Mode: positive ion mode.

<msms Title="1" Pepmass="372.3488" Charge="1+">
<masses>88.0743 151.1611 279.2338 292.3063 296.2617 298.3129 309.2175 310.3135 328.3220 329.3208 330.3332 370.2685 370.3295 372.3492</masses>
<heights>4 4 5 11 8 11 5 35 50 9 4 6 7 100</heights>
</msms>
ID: Composition C22H46NO3+; not identified further. tR 499 s.
Fragment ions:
- 298.3129 = C19H40NO+ loss of C3H6O2
- 310.3135 = C20H40NO+ loss of C2H6O2
- 328.3220 = C20H42NO2+ loss of C2H4O
- 372.3492 = C22H46NO3+ precursor

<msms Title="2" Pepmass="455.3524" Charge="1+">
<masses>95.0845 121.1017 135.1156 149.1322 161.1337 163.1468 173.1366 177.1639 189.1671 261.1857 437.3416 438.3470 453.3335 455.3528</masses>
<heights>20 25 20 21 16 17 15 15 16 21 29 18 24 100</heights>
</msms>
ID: Composition C30H47O3+; not identified further. tR 499 s.
Fragment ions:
- 95.0845 = C7H11+
- 121.1017 = C9H13+
- 149.1322 = C11H17+
- 161.1337 = C12H17+
- 177.1639 = C13H21+
- 261.1857 = C17H25O2+ loss of C13H22O
- 437.3416 = C30H45O2+ loss of H2O
- 455.3528 = C30H47O3+ precursor

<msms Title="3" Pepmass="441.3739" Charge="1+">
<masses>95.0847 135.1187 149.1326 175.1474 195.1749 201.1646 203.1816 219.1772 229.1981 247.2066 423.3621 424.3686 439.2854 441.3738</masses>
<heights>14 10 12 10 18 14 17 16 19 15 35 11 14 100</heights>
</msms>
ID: Composition C30H49O2+; not identified further. tR 500 s.
Fragment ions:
- 95.0847 = C7H11+
- 149.1326 = C11H17+
- 175.1474 = C13H19+
- 195.1749 = C13H23O+
- 201.1646 = C15H21+
- 203.1816 = C15H23+
- 247.2066 = C17H27O+ loss of C13H22O
- 423.3621 = C30H47O+ loss of H2O
- 441.3738 = C30H49O2+ precursor

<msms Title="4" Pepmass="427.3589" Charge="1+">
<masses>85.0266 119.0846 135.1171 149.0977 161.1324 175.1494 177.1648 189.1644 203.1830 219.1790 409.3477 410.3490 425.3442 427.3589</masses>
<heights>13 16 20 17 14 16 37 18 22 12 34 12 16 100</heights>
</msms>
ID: Composition C29H47O2+; not identified further. tR 502 s.
Fragment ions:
- 119.0846 = C9H11+
- 135.1171 = C10H15+
- 149.0977 = C10H13O+
- 161.1324 = C12H17+
- 175.1494 = C13H19+
- 177.1648 = C13H21+
- 189.1644 = C14H21+
- 409.3477 = C29H45O+ loss of H2O
- 427.3589 = C29H47O2+ precursor

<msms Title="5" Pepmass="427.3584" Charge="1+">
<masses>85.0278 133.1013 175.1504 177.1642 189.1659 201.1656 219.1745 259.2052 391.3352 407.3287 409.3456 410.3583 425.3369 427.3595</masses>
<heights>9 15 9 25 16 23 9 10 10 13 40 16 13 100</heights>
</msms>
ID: Composition C29H47O2+; not identified further. tR 503 s.
Fragment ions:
- 85.0278 = C4H5O2+
- 133.1013 = C10H13+
- 177.1642 = C13H21+
- 201.1656 = C15H21+
- 219.1745 = C15H23O+
- 259.2052 = C18H27O+ loss of C11H20O
- 391.3352 = C29H43+ loss of 2 H2O
- 409.3456 = C29H45O+ loss of H2O
- 427.3595 = C29H47O2+ precursor

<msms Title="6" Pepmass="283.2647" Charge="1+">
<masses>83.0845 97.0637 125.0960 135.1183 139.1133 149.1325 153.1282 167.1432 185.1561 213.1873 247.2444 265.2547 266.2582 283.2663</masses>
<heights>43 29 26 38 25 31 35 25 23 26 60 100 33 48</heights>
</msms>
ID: Composition C18H35O2+; not identified further. Possibly formed in the source. tR 505 s.
Fragment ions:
- 83.0845 = C6H11+
- 97.0637 = C6H9O+ loss of C12H26O
- 125.0960 = C8H13O+ loss of C10H22O
- 135.1183 = C10H15+ loss of C8H20O2
- 139.1133 = C9H15O+ loss of C9H20O
- 149.1325 = C11H17+ loss of C7H18O2
- 153.1282 = C10H17O+ loss of C8H18O
- 167.1432 = C11H19O+ loss of C7H16O
- 247.2444 = C18H31+ loss of 2 H2O
- 265.2547 = C18H33O+ loss of H2O
- 283.2663 = C18H35O2+ precursor

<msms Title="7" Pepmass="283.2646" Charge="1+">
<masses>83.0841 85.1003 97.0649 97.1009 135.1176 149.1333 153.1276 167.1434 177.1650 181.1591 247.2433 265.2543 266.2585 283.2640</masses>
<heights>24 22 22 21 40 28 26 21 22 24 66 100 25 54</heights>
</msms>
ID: C18H34O2, seen as [M+H]+: FA 18:1. tR 506 s.
Fragment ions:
- 97.0649 = C6H9O+ loss of C12H26O
- 97.1009 = C7H13+ loss of C11H22O2
- 135.1176 = C10H15+ loss of C8H20O2
- 149.1333 = C11H17+ loss of C7H18O2
- 153.1276 = C10H17O+ loss of C8H18O
- 167.1434 = C11H19O+ loss of C7H16O
- 181.1591 = C12H21O+ loss of C6H14O
- 247.2433 = C18H31+ loss of 2 H2O
- 265.2543 = C18H33O+ loss of H2O
- 283.2640 = C18H35O2+ precursor

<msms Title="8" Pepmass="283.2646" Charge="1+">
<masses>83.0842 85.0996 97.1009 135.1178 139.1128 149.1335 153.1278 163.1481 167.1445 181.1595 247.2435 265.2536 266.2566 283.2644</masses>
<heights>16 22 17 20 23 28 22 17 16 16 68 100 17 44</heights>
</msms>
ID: Composition C18H35O2+; not identified further. Possibly formed in the source. tR 507 s.
Fragment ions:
- 97.1009 = C7H13+ loss of C11H22O2
- 135.1178 = C10H15+ loss of C8H20O2
- 139.1128 = C9H15O+ loss of C9H20O
- 149.1335 = C11H17+ loss of C7H18O2
- 153.1278 = C10H17O+ loss of C8H18O
- 167.1445 = C11H19O+ loss of C7H16O
- 181.1595 = C12H21O+ loss of C6H14O
- 247.2435 = C18H31+ loss of 2 H2O
- 265.2536 = C18H33O+ loss of H2O
- 283.2644 = C18H35O2+ precursor

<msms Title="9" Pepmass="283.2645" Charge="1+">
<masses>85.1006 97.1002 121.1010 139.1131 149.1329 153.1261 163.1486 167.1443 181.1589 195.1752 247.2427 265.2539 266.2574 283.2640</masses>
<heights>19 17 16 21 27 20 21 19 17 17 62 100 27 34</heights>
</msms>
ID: Composition C18H35O2+; not identified further. Possibly formed in the source. tR 508 s.
Fragment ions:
- 85.1006 = C6H13+ loss of C12H22O2
- 97.1002 = C7H13+ loss of C11H22O2
- 121.1010 = C9H13+ loss of C9H22O2
- 139.1131 = C9H15O+ loss of C9H20O
- 149.1329 = C11H17+ loss of C7H18O2
- 167.1443 = C11H19O+ loss of C7H16O
- 181.1589 = C12H21O+ loss of C6H14O
- 195.1752 = C13H23O+ loss of C5H12O
- 247.2427 = C18H31+ loss of 2 H2O
- 265.2539 = C18H33O+ loss of H2O
- 283.2640 = C18H35O2+ precursor

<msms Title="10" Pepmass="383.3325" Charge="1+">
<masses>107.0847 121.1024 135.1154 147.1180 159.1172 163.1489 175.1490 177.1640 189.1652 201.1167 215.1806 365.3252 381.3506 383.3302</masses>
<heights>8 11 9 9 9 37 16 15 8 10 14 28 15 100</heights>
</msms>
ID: Composition C27H43O+; not identified further. tR 511 s.
Fragment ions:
- 107.0847 = C8H11+
- 121.1024 = C9H13+
- 147.1180 = C11H15+
- 159.1172 = C12H15+
- 163.1489 = C12H19+
- 175.1490 = C13H19+
- 177.1640 = C13H21+
- 189.1652 = C14H21+ loss of C13H22O
- 215.1806 = C16H23+ loss of C11H20O
- 383.3302 = C27H43O+ precursor

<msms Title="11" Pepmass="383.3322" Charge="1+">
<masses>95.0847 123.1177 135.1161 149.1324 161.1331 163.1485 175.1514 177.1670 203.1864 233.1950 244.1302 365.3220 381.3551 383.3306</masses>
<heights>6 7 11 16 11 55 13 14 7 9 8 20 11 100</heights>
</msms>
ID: Composition C27H43O+; not identified further. tR 512 s.
Fragment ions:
- 95.0847 = C7H11+
- 123.1177 = C9H15+
- 135.1161 = C10H15+
- 149.1324 = C11H17+
- 161.1331 = C12H17+
- 163.1485 = C12H19+
- 365.3220 = C27H41+ loss of H2O
- 383.3306 = C27H43O+ precursor

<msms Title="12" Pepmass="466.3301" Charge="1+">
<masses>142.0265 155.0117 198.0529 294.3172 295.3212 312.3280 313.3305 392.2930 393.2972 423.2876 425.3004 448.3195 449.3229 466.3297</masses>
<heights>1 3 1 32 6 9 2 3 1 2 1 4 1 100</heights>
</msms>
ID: Likely formula C23H48NO6P ([M+H]+, ion C23H49NO6P+). tR 516 s.
Structure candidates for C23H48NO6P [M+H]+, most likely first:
- CCCCCCCCC=CCCCCCCCCNCCOP(=O)(O)OCC(O)CO (in silico): 0.09
- not listed: 0.91
Fragment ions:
- 155.0117 = C3H8O5P+
- 198.0529 = C5H13NO5P+
- 294.3172 = C20H40N+ loss of C3H9O6P
- 312.3280 = C20H42NO+ loss of C3H7O5P
- 392.2930 = C20H43NO4P+ loss of C3H6O2
- 423.2876 = C21H44O6P+ loss of C2H5N
- 448.3195 = C23H47NO5P+ loss of H2O
- 466.3297 = C23H49NO6P+ precursor

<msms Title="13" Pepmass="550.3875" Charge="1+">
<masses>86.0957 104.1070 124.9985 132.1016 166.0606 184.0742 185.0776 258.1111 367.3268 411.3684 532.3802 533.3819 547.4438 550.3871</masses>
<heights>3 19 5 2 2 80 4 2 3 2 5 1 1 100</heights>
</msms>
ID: Lipid: LPC 20:1 (C28H56NO7P, [M+H]+). Double-bond position and branching are not determined. tR 516 s.
Fragment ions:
- 86.0957 = C5H12N+
- 104.1070 = C5H14NO+
- 184.0742 = C5H15NO4P+
- 532.3802 = C28H55NO6P+ loss of H2O
- 550.3871 = C28H57NO7P+ precursor

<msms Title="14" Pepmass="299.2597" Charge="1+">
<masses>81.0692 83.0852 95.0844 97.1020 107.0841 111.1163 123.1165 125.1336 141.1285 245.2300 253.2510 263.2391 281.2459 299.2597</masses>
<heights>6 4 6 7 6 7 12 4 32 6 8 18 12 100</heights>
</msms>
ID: Composition C18H35O3+; not identified further. tR 524 s.
Fragment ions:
- 81.0692 = C6H9+
- 83.0852 = C6H11+
- 95.0844 = C7H11+
- 97.1020 = C7H13+
- 111.1163 = C8H15+ loss of C10H20O3
- 123.1165 = C9H15+ loss of C9H20O3
- 125.1336 = C9H17+ loss of C9H18O3
- 141.1285 = C9H17O+ loss of C9H18O2
- 253.2510 = C17H33O+ loss of CH2O2
- 263.2391 = C18H31O+ loss of 2 H2O
- 281.2459 = C18H33O2+ loss of H2O
- 299.2597 = C18H35O3+ precursor

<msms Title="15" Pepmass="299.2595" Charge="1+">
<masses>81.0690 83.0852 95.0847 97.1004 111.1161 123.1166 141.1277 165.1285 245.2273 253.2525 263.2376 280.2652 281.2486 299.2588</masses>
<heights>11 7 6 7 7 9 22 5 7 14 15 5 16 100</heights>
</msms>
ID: Composition C18H35O3+; not identified further. tR 525 s.
Fragment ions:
- 81.0690 = C6H9+
- 83.0852 = C6H11+
- 95.0847 = C7H11+
- 97.1004 = C7H13+
- 111.1161 = C8H15+ loss of C10H20O3
- 123.1166 = C9H15+ loss of C9H20O3
- 141.1277 = C9H17O+ loss of C9H18O2
- 245.2273 = C18H29+ loss of 3 H2O
- 253.2525 = C17H33O+ loss of CH2O2
- 263.2376 = C18H31O+ loss of 2 H2O
- 281.2486 = C18H33O2+ loss of H2O
- 299.2588 = C18H35O3+ precursor

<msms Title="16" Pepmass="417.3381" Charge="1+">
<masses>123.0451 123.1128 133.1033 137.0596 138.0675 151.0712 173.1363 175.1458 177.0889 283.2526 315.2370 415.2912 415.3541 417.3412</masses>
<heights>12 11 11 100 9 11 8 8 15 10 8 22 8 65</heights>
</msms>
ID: Composition C27H45O3+; not identified further. tR 535 s.
Structure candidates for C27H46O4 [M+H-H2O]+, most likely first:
- [16]-Gingerol, CCCCCCCCCCCCCCCC(O)CC(=O)CCc1ccc(O)c(OC)c1: 0.14
- not listed: 0.86
Fragment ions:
- 123.0451 = C7H7O2+
- 137.0596 = C8H9O2+
- 417.3412 = C27H45O3+ precursor

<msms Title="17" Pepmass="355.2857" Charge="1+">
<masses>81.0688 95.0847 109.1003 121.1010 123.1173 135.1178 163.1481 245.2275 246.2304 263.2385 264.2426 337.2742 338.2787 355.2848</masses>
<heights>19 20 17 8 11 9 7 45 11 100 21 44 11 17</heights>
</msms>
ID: Lipid MG 18:2 (C21H38O4, [M+H]+), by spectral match. Double-bond position and branching are not determined. tR 539 s.
Fragment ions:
- 81.0688 = C6H9+
- 95.0847 = C7H11+
- 109.1003 = C8H13+
- 121.1010 = C9H13+
- 123.1173 = C9H15+
- 135.1178 = C10H15+
- 163.1481 = C12H19+ loss of C9H20O4
- 245.2275 = C18H29+ loss of C3H10O4
- 263.2385 = C18H31O+ loss of C3H8O3
- 337.2742 = C21H37O3+ loss of H2O
- 355.2848 = C21H39O4+ precursor

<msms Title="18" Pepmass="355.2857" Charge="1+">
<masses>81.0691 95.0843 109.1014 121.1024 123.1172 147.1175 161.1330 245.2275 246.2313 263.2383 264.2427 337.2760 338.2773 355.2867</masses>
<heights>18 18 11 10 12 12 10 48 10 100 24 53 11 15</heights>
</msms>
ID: C21H38O4, seen as [M+H]+: MG 18:2. tR 540 s.
Fragment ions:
- 81.0691 = C6H9+
- 109.1014 = C8H13+
- 121.1024 = C9H13+
- 123.1172 = C9H15+
- 147.1175 = C11H15+
- 161.1330 = C12H17+ loss of C9H22O4
- 245.2275 = C18H29+ loss of C3H10O4
- 263.2383 = C18H31O+ loss of C3H8O3
- 337.2760 = C21H37O3+ loss of H2O
- 355.2867 = C21H39O4+ precursor

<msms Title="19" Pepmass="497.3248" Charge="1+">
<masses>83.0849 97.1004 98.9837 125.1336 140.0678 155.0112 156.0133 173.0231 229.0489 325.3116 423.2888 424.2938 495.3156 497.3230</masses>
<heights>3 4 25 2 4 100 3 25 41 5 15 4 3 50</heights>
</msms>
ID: Lipid LPG O-18:1 (C24H49O8P, [M+H]+); chains and positions are not fixed. tR 548 s.
Fragment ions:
- 97.1004 = C7H13+
- 98.9837 = H4O4P+
- 155.0112 = C3H8O5P+
- 325.3116 = C21H41O2+ loss of C3H9O6P
- 423.2888 = C21H44O6P+ loss of C3H6O2
- 497.3230 = C24H50O8P+ precursor

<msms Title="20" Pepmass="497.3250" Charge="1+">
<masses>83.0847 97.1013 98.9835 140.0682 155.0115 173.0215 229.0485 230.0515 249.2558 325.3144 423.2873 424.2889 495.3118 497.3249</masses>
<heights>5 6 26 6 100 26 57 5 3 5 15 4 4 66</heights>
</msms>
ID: Lipid LPG O-18:1 (C24H49O8P, [M+H]+); chains and positions are not fixed. tR 550 s.
Fragment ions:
- 83.0847 = C6H11+
- 97.1013 = C7H13+
- 98.9835 = H4O4P+
- 155.0115 = C3H8O5P+
- 173.0215 = C3H10O6P+
- 423.2873 = C21H44O6P+ loss of C3H6O2
- 497.3249 = C24H50O8P+ precursor

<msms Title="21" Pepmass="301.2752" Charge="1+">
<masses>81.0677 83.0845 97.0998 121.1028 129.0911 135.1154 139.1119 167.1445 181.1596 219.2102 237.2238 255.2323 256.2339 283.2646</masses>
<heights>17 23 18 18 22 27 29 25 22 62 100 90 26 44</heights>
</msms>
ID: Likely formula C18H36O3 ([M+H]+, ion C18H37O3+). Class: Fatty Acyls. tR 554 s.
Fragment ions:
- 83.0845 = C6H11+
- 121.1028 = C9H13+ loss of C9H24O3
- 129.0911 = C7H13O2+ loss of C11H24O
- 139.1119 = C9H15O+ loss of C9H22O2
- 219.2102 = C16H27+ loss of C2H10O3
- 237.2238 = C16H29O+ loss of C2H8O2
- 255.2323 = C16H31O2+ loss of C2H6O
- 283.2646 = C18H35O2+ loss of H2O

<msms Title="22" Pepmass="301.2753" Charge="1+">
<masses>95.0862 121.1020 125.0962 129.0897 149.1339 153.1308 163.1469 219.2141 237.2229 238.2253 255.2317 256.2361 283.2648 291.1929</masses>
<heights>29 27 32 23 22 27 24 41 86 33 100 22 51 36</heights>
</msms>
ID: Likely formula C18H36O3 ([M+H]+, ion C18H37O3+). tR 557 s.
Structure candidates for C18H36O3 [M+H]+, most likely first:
- ethyl 10-hydroxyhexadecanoate, CCCCCCC(O)CCCCCCCCC(=O)OCC: 0.06
- ethyl 11-hydroxyhexadecanoate, CCCCCC(O)CCCCCCCCCC(=O)OCC: 0.05
- ethyl 16-hydroxyhexadecanoate, CCOC(=O)CCCCCCCCCCCCCCCO: 0.04
- not listed: 0.85
Fragment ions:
- 95.0862 = C7H11+
- 121.1020 = C9H13+ loss of C9H24O3
- 125.0962 = C8H13O+ loss of C10H24O2
- 149.1339 = C11H17+ loss of C7H20O3
- 237.2229 = C16H29O+ loss of C2H8O2
- 255.2317 = C16H31O2+ loss of C2H6O
- 283.2648 = C18H35O2+ loss of H2O

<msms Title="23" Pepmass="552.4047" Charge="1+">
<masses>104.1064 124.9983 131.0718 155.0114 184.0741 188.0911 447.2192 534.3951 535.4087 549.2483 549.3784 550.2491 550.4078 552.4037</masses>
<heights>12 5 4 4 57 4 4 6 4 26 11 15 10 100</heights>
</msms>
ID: Level 3: LPC 20:0 | C28H58NO7P | [M+H]+. tR 563 s.
Fragment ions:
- 104.1064 = C5H14NO+
- 131.0718 = C6H11O3+
- 155.0114 = C3H8O5P+
- 184.0741 = C5H15NO4P+
- 188.0911 = C8H14NO4+
- 534.3951 = C28H57NO6P+ loss of H2O
- 552.4037 = C28H59NO7P+ precursor

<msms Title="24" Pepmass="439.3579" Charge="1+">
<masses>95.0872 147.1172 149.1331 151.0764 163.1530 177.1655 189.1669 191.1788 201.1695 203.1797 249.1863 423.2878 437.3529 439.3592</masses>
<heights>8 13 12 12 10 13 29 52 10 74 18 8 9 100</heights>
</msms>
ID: Composition C30H47O2+; not identified further. tR 565 s.
Fragment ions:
- 147.1172 = C11H15+
- 149.1331 = C11H17+
- 151.0764 = C9H11O2+
- 177.1655 = C13H21+
- 191.1788 = C14H23+
- 203.1797 = C15H23+
- 249.1863 = C16H25O2+ loss of C14H22

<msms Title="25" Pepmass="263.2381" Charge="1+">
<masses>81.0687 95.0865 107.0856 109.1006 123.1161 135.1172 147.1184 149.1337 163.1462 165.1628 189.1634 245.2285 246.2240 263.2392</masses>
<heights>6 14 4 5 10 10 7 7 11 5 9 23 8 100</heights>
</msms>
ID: Composition C18H31O+; not identified further. tR 576 s.
Fragment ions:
- 81.0687 = C6H9+ loss of C12H22O
- 95.0865 = C7H11+ loss of C11H20O
- 107.0856 = C8H11+ loss of C10H20O
- 109.1006 = C8H13+ loss of C10H18O
- 123.1161 = C9H15+ loss of C9H16O
- 135.1172 = C10H15+ loss of C8H16O
- 147.1184 = C11H15+ loss of C7H16O
- 149.1337 = C11H17+ loss of C7H14O
- 165.1628 = C12H21+ loss of C6H10O
- 189.1634 = C14H21+ loss of C4H10O
- 245.2285 = C18H29+ loss of H2O
- 263.2392 = C18H31O+ precursor

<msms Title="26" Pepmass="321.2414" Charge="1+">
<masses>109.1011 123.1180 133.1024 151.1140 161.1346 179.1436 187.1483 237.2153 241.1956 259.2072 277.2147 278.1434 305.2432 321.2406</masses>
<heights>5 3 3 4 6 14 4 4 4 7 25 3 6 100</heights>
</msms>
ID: Composition C20H33O3+; not identified further. tR 578 s.
Fragment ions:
- 109.1011 = C8H13+
- 123.1180 = C9H15+ loss of C11H18O3
- 133.1024 = C10H13+ loss of C10H20O3
- 179.1436 = C12H19O+ loss of C8H14O2
- 187.1483 = C14H19+ loss of C6H14O3
- 241.1956 = C18H25+ loss of C2H8O3
- 259.2072 = C18H27O+ loss of C2H6O2
- 277.2147 = C18H29O2+ loss of C2H4O
- 321.2406 = C20H33O3+ precursor

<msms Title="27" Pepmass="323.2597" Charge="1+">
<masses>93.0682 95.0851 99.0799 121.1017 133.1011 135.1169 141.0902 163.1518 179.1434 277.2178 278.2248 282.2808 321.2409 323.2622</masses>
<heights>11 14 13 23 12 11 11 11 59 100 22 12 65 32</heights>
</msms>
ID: Likely formula C20H34O3 ([M+H]+, ion C20H35O3+). tR 579 s.
Fragment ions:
- 95.0851 = C7H11+
- 99.0799 = C6H11O+
- 121.1017 = C9H13+
- 133.1011 = C10H13+ loss of C10H22O3
- 135.1169 = C10H15+ loss of C10H20O3
- 141.0902 = C8H13O2+ loss of C12H22O
- 179.1434 = C12H19O+ loss of C8H16O2
- 277.2178 = C18H29O2+ loss of C2H6O
- 323.2622 = C20H35O3+ precursor

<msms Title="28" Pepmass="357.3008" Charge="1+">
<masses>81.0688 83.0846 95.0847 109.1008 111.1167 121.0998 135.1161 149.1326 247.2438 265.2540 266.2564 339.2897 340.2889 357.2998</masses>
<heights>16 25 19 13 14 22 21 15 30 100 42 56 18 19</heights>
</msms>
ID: Likely formula C21H40O4 ([M+H]+, ion C21H41O4+). tR 580 s.
Fragment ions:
- 81.0688 = C6H9+
- 83.0846 = C6H11+
- 95.0847 = C7H11+
- 109.1008 = C8H13+
- 111.1167 = C8H15+
- 135.1161 = C10H15+
- 149.1326 = C11H17+
- 247.2438 = C18H31+ loss of C3H10O4
- 265.2540 = C18H33O+ loss of C3H8O3
- 339.2897 = C21H39O3+ loss of H2O
- 357.2998 = C21H41O4+ precursor

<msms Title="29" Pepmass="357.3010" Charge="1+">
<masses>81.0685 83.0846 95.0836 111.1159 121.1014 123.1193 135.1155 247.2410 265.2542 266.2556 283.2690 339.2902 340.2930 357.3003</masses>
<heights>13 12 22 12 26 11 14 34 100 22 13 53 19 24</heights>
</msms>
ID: Lipid MG 18:1 (C21H40O4, [M+H]+), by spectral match. tR 583 s.
Fragment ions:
- 83.0846 = C6H11+
- 111.1159 = C8H15+
- 121.1014 = C9H13+
- 247.2410 = C18H31+ loss of C3H10O4
- 265.2542 = C18H33O+ loss of C3H8O3
- 339.2902 = C21H39O3+ loss of H2O
- 357.3003 = C21H41O4+ precursor

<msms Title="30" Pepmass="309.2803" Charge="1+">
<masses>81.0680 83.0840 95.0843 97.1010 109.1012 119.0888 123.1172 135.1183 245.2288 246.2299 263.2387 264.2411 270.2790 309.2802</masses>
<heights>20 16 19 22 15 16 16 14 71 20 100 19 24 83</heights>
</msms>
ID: Likely formula C20H36O2 ([M+H]+, ion C20H37O2+). tR 585 s.
Fragment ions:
- 97.1010 = C7H13+
- 109.1012 = C8H13+
- 123.1172 = C9H15+ loss of C11H22O2
- 135.1183 = C10H15+ loss of C10H22O2
- 245.2288 = C18H29+ loss of C2H8O2
- 263.2387 = C18H31O+ loss of C2H6O
- 309.2802 = C20H37O2+ precursor

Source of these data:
Sample origin: Mus musculus
MS platform: maXis
Sample metadata: method: reverse phase C18, ESI positive, maXis Impact HD; health: NASH, CD8KO; extract: ethanol-water (9:1); time: 6 months; strain: C57Bl/6; antibiotics: none; material: feces; genotype: Cd8a knockout; treatment: normal chow diet
Study: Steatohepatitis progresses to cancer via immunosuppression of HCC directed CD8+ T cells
